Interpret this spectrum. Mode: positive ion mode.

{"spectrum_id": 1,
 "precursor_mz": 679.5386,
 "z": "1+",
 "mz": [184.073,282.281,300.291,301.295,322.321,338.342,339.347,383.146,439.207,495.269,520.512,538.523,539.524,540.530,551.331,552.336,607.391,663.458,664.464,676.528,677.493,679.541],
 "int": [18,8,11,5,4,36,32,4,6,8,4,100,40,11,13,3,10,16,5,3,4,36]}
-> The ion is C36H76N2O7P+. Class: Organic phosphoric acids and derivatives. Retention time: 691 s.

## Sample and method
Species: Mus musculus
Instrument: maXis
Preparation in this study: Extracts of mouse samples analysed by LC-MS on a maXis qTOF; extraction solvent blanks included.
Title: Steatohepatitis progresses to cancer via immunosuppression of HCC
